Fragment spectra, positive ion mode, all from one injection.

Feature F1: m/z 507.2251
463.2930 ... 1 | 462.2911 ... 3 | 392.1649 ... 3 | 343.1298 ... 3 | 328.1662 ... 3 | 295.1117 ... 3 | 268.1197 ... 2 | 267.1168 ... 17 | 264.1432 ... 4 | 263.1396 ... 12 (C14H19N2O3+) | 246.1322 ... 2 | 245.1290 ... 2 | 239.0975 ... 1 | 238.0940 ... 5 | 226.0828 ... 1 | 218.1378 ... 1 | 217.1342 ... 2 | 214.1276 ... 6 | 213.1238 ... 100 (C10H17N2O3+) | 203.1181 ... 3 | 178.0726 ... 2 | 175.1194 ... 2 | 169.1339 ... 1 | 167.0820 ... 2 | 166.0867 ... 1 | 143.1181 ... 2 | 136.0760 ... 2 | 129.1024 ... 2 | 120.0810 ... 3 | 116.0709 ... 6 (C5H10NO2+) | 112.0394 ... 1 | 110.0715 ... 2
Annotation?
Ion C24H35N4O6S+, likely [M+H]+ of C24H34N4O6S; structure open. Likely class: Polypeptides. Retention 167 s.

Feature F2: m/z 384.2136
384.2135 ... 42 (C18H30N3O6+ precursor) | 367.2065 ... 14 | 366.2031 ... 100 (C18H28N3O5+ (loss of H2O)) | 349.1960 ... 2 | 348.1928 ... 7 (C18H26N3O4+ (loss of 2 H2O)) | 343.1646 ... 2 | 323.2171 ... 4 | 322.2131 ... 47 (C17H28N3O3+ (loss of CH2O3)) | 310.2128 ... 2 | 308.0794 ... 1 | 306.3644 ... 1 | 263.9069 ... 2 | 232.0933 ... 2 | 229.1546 ... 3 | 215.0865 ... 3 | 214.0826 ... 48 (C8H12N3O4+) | 197.0796 ... 2 | 196.0719 ... 22 (C8H10N3O3+) | 170.0927 ... 26 (C7H12N3O2+) | 154.0864 ... 5 (C8H12NO2+) | 150.0665 ... 13 (C7H8N3O+) | 140.0708 ... 8 (C7H10NO2+) | 137.0575 ... 2 | 126.0916 ... 3 | 124.1014 ... 1 | 123.0416 ... 2 | 120.0807 ... 2 | 117.0910 ... 3 | 112.0757 ... 3
Best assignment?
Ion formula C18H30N3O6+; adduct and structure open. Retention 241 s.

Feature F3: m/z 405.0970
405.0977 ... 100 (C23H17O7+ precursor) | 388.0904 ... 2 | 387.0869 ... 11 (C23H15O6+ (loss of H2O)) | 359.0923 ... 1 (C22H15O5+ (loss of CH2O2)) | 332.1960 ... 1 | 169.0863 ... 1 | 123.0805 ... 1
Best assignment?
Formula C23H16O7 ([M+H]+), rings plus double bonds: 16. No structure assigned. Retention 242 s.

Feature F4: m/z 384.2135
367.2071 ... 1 | 366.2030 ... 13 (C18H28N3O5+ (loss of H2O)) | 349.1960 ... 6 | 348.1923 ... 33 (C18H26N3O4+ (loss of 2 H2O)) | 330.1816 ... 2 | 293.2062 ... 2 | 292.2025 ... 13 (C16H26N3O2+ (loss of C2H4O4)) | 284.1499 ... 7 (C14H22NO5+) | 257.1575 ... 2 | 256.1547 ... 15 (C13H22NO4+) | 255.0770 ... 5 | 238.1442 ... 2 | 232.0930 ... 3 | 227.0816 ... 1 | 215.0862 ... 4 | 214.0826 ... 100 (C8H12N3O4+) | 210.1493 ... 2 | 210.1279 ... 2 | 197.0754 ... 3 | 196.0719 ... 43 (C8H10N3O3+) | 186.0876 ... 18 (C7H12N3O3+) | 185.0712 ... 1 | 168.0770 ... 1 | 153.1276 ... 1 | 139.0504 ... 1 | 135.1171 ... 2 | 104.0344 ... 19 (C3H6NO3+) | 102.0745 ... 1 | 101.0711 ... 40 (C4H9N2O+)
Annotation?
Ion formula C18H30N3O6+; adduct and structure open. Retention 268 s.

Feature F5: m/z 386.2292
369.2222 ... 2 | 368.2188 ... 15 (C18H30N3O5+ (loss of H2O)) | 351.2116 ... 8 | 350.2082 ... 53 (C18H28N3O4+ (loss of 2 H2O)) | 332.1974 ... 2 | 294.2182 ... 10 (C16H28N3O2+ (loss of C2H4O4)) | 286.1654 ... 8 (C14H24NO5+) | 258.1705 ... 2 | 240.1599 ... 3 | 232.0933 ... 4 (C8H14N3O5+) | 215.0865 ... 6 | 214.0826 ... 100 (C8H12N3O4+) | 197.0755 ... 2 | 196.1699 ... 1 | 196.0720 ... 46 (C8H10N3O3+) | 186.0877 ... 17 (C7H12N3O3+) | 168.0772 ... 1 | 155.1434 ... 4 (C10H19O+) | 139.0504 ... 1 | 137.1327 ... 1 | 104.0344 ... 28 (C3H6NO3+) | 102.0745 ... 2 | 101.0712 ... 50 (C4H9N2O+)
Which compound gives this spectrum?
Ion C18H32N3O6+, likely [M+H]+ of C18H31N3O6; structure open. Likely class: Carboxylic acids and derivatives. Retention 285 s.
Possible structures for C18H31N3O6 [M+H]+ (probability): CCCCCCCCCC(=O)NC(C(=O)NC1CCNC1=O)C(O)C(=O)O (in silico) 12%; something else 88%

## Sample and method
Source: Variovorax sp. OK202
MS platform: Q Exactive
Preparation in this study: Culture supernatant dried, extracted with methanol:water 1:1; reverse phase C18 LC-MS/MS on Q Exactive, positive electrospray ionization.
Sample metadata: method: C18 reverse phase, positive mode, Q Exactive; medium: R2A; material: culture supernatant; strain: Variovorax sp. OK202; extract: methanol-water (1:1)
Data set: Populus trees 153 microbial isolates
Tags: Populus tree, Plant-microbiome
